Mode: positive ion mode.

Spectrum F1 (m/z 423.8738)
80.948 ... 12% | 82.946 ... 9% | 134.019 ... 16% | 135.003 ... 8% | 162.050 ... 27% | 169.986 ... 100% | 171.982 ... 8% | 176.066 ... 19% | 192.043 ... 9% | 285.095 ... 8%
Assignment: Not annotated. RT 20 s.

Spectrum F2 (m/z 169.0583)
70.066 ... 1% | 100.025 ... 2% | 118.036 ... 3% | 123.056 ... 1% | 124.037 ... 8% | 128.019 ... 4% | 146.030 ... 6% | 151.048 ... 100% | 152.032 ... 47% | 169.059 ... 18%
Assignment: [M+Na]+ of C5H10N2O3: Glutamine, NC(=O)CCC(N)C(=O)O. Likely class: Carboxylic acids and derivatives. RT 20 s.
Annotated peaks: 124.037 C4H7NNaO2+ | 151.048 C5H8N2NaO2+ | 152.032 C5H7NNaO3+ | 169.059 C5H10N2NaO3+ (precursor)
Structure candidates for C5H10N2O3 [M+Na]+, most likely first: Glutamine, NC(=O)CCC(N)C(=O)O 0.93 | something else 0.07

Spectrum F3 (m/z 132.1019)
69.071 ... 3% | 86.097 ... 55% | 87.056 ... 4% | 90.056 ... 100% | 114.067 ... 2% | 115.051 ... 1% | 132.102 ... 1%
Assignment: Ion C6H14NO2+, likely [M+H]+ of C6H13NO2; structure open. Likely class: Carboxylic acids and derivatives. RT 21 s.
Annotated peaks: 86.097 C5H12N+ | 90.056 C3H8NO2+ | 132.102 C6H14NO2+ (precursor)
Structure candidates for C6H13NO2 [M+H]+, most likely first: 2-(propan-2-ylamino)propanoic acid, CC(C)NC(C)C(=O)O 0.05 | Leucine, CC(C)CC(N)C(=O)O 0.05 | something else 0.90

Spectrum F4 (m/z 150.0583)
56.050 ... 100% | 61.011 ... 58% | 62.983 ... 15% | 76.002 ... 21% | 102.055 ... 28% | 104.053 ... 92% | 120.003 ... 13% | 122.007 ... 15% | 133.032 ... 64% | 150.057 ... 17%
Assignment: Level 2: Methionine | C5H11NO2S | [M+H]+ | CSCCC(N)C(=O)O. Class: Organic acids and derivatives > Carboxylic acids and derivatives. RT 22 s.
Annotated peaks: 56.050 C3H6N+ | 61.011 C2H5S+ | 102.055 C4H8NO2+ | 104.053 C4H10NS+ | 133.032 C5H9O2S+

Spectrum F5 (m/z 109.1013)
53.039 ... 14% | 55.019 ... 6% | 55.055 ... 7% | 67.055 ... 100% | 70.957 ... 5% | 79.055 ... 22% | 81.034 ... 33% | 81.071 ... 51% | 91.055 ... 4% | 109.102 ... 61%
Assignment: Composition C8H13+; not identified further. RT 23 s.
Annotated peaks: 53.039 C4H5+ | 55.055 C4H7+ | 67.055 C5H7+ | 79.055 C6H7+ | 81.071 C6H9+ | 109.102 C8H13+ (precursor)

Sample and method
Organism or sample type: Mus musculus
MS platform: Q Exactive Plus
Material: plasma
Extract: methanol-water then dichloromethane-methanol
Treatment: influenza A virus infection
Latitude and longitude as deposited: 35.19 N, 97.44 W
Health: influenza
Method: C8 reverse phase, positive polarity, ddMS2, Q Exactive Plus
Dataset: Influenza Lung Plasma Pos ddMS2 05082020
